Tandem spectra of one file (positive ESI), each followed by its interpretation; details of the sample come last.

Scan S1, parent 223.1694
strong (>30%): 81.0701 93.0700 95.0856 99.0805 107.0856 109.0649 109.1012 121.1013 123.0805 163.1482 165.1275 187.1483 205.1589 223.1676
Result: Not annotated. RT = 8.8 min

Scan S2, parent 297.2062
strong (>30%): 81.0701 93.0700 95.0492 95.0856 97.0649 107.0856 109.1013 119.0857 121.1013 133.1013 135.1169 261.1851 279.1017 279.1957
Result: The ion is C17H29O4+. RT = 8.8 min.
Annotated peaks: m/z 279.1957 C17H27O3+; m/z 261.1851 C17H25O2+; m/z 135.1169 C10H15+; m/z 133.1013 C10H13+; m/z 121.1013 C9H13+; m/z 119.0857 C9H11+; m/z 109.1013 C8H13+; m/z 107.0856 C8H11+; m/z 97.0649 C6H9O+; m/z 95.0856 C7H11+; m/z 95.0492 C6H7O+; m/z 93.0700 C7H9+; m/z 81.0701 C6H9+

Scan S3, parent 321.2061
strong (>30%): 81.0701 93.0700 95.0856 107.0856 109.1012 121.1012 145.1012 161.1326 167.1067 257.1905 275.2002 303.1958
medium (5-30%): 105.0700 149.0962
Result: Unknown. RT = 8.8 min

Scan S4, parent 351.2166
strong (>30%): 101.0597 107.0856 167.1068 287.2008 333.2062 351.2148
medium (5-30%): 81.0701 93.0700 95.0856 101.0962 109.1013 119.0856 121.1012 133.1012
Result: Ion C20H31O5+, likely [M+H]+ of C20H30O5; structure open. RT = 8.9 min.
Annotated peaks: m/z 351.2148 C20H31O5+ (precursor); m/z 333.2062 C20H29O4+; m/z 287.2008 C19H27O2+; m/z 167.1068 C10H15O2+; m/z 133.1012 C10H13+; m/z 121.1012 C9H13+; m/z 119.0856 C9H11+; m/z 109.1013 C8H13+; m/z 107.0856 C8H11+; m/z 101.0962 C6H13O+; m/z 101.0597 C5H9O2+; m/z 95.0856 C7H11+; m/z 93.0700 C7H9+; m/z 81.0701 C6H9+

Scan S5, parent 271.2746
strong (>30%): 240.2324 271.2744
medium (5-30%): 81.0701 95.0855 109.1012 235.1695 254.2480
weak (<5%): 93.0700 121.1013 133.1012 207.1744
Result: Ion C16H35N2O+, likely [M+H]+ of C16H34N2O; structure open. RT = 8.9 min.
Annotated peaks: m/z 271.2744 C16H35N2O+ (precursor); m/z 254.2480 C16H32NO+; m/z 240.2324 C15H30NO+; m/z 133.1012 C10H13+; m/z 121.1013 C9H13+; m/z 109.1012 C8H13+; m/z 95.0855 C7H11+; m/z 93.0700 C7H9+; m/z 81.0701 C6H9+

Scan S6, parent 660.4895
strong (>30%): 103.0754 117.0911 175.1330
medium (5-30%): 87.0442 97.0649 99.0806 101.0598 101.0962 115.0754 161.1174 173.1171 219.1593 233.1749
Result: Ion C32H70NO12+, likely [M+NH4]+ of C32H66O12; structure open. RT = 8.9 min.
Candidates for C32H66O12 [M+NH4]+, with the chance of each: 0.08 CC(O)COC(C)COC(C)COC(C)COC(C)COC(C)COC(C)COC(C)COC(C)COC(C)COCCO (in silico); 0.06 CC(CO)OCC(C)OCC(C)OCC(C)OCC(C)OCC(C)OCC(C)OCC(C)OCC(C)OCC(C)OCCO (in silico); 0.04 CCOCC(O)COC(C)COC(C)COC(C)COC(C)COC(C)COC(C)COC(C)COC(C)COC(C)CO; 0.82 none of these
Annotated peaks: m/z 233.1749 C12H25O4+; m/z 219.1593 C11H23O4+; m/z 175.1330 C9H19O3+; m/z 173.1171 C9H17O3+; m/z 161.1174 C8H17O3+; m/z 117.0911 C6H13O2+; m/z 115.0754 C6H11O2+; m/z 103.0754 C5H11O2+; m/z 101.0962 C6H13O+; m/z 101.0598 C5H9O2+; m/z 99.0806 C6H11O+; m/z 97.0649 C6H9O+; m/z 87.0442 C4H7O2+

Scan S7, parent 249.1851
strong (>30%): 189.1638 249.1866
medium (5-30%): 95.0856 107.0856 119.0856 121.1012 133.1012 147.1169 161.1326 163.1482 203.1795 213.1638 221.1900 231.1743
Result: Not annotated. RT = 8.9 min

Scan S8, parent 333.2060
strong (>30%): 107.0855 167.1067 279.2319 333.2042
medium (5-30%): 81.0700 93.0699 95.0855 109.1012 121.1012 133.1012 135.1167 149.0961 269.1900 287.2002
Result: The ion is C20H29O4+. RT = 8.9 min.
Annotated peaks: m/z 333.2042 C20H29O4+ (precursor); m/z 287.2002 C19H27O2+; m/z 269.1900 C19H25O+; m/z 167.1067 C10H15O2+; m/z 149.0961 C10H13O+; m/z 135.1167 C10H15+; m/z 133.1012 C10H13+; m/z 121.1012 C9H13+; m/z 109.1012 C8H13+; m/z 107.0855 C8H11+; m/z 95.0855 C7H11+; m/z 93.0699 C7H9+; m/z 81.0700 C6H9+

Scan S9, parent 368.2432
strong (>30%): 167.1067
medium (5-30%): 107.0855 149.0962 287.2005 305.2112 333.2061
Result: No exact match. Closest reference: 9-hydroxy-7-(2-hydroxypropan-2-yl)-1,4a-dimethyl-2,3,4,9,10,10a-hexahydrophenanthrene-1-carboxylic acid, CC(C)(O)c1ccc2c(c1)C(O)CC1C(C)(C(=O)O)CCCC21C ([M+NH4]+ 350.2326), shifted by +18.0106 (+H2O). (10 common, 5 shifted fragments) That gives C20H34NO5+. The link is tentative. RT = 8.9 min.
Annotated peaks: m/z 333.2061 C20H29O4+; m/z 305.2112 C19H29O3+; m/z 287.2005 C19H27O2+; m/z 167.1067 C10H15O2+; m/z 149.0962 C10H13O+; m/z 107.0855 C8H11+

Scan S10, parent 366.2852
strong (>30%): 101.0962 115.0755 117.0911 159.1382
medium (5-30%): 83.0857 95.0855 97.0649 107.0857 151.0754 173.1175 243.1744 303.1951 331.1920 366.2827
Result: Ion C18H40NO6+, likely [M+NH4]+ of C18H36O6; structure open. RT = 8.9 min.
Annotated peaks: m/z 366.2827 C18H40NO6+ (precursor); m/z 173.1175 C9H17O3+; m/z 159.1382 C9H19O2+; m/z 151.0754 C9H11O2+; m/z 117.0911 C6H13O2+; m/z 115.0755 C6H11O2+; m/z 107.0857 C8H11+; m/z 101.0962 C6H13O+; m/z 97.0649 C6H9O+; m/z 95.0855 C7H11+; m/z 83.0857 C6H11+

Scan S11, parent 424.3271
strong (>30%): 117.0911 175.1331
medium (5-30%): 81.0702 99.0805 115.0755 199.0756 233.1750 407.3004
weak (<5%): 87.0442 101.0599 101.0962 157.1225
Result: Ion C21H46NO7+, likely [M+NH4]+ of C21H42O7; structure open. RT = 8.9 min.
Candidates for C21H42O7 [M+NH4]+, with the chance of each: 0.43 1,5,9,13,17,21,25-heptaoxacyclooctacosane, C1COCCCOCCCOCCCOCCCOCCCOCCCOC1; 0.03 CC1COC(C)COC(C)COC(C)COC(C)COC(C)COC(C)CO1 (in silico); 0.54 none of these
Annotated peaks: m/z 407.3004 C21H43O7+; m/z 233.1750 C12H25O4+; m/z 175.1331 C9H19O3+; m/z 157.1225 C9H17O2+; m/z 117.0911 C6H13O2+; m/z 115.0755 C6H11O2+; m/z 101.0962 C6H13O+; m/z 101.0599 C5H9O2+; m/z 99.0805 C6H11O+; m/z 87.0442 C4H7O2+; m/z 81.0702 C6H9+

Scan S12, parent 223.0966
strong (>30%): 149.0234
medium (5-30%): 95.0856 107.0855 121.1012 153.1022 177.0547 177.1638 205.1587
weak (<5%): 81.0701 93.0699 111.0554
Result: Ion C12H15O4+, likely [M+H]+ of C12H14O4; structure open. RT = 8.9 min.
Candidates for C12H14O4 [M+H]+, with the chance of each: 0.34 Diethyl phthalate, CCOC(=O)c1ccccc1C(=O)OCC; 0.06 Monobutyl phthalate, CCCCOC(=O)c1ccccc1C(=O)O; 0.60 none of these
Annotated peaks: m/z 177.0547 C10H9O3+; m/z 149.0234 C8H5O3+; m/z 121.1012 C9H13+; m/z 107.0855 C8H11+; m/z 95.0856 C7H11+; m/z 93.0699 C7H9+; m/z 81.0701 C6H9+

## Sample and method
Source given for the study: environmental samples
Mass spectrometer: Q Exactive
Material: aerosol filter extract
Data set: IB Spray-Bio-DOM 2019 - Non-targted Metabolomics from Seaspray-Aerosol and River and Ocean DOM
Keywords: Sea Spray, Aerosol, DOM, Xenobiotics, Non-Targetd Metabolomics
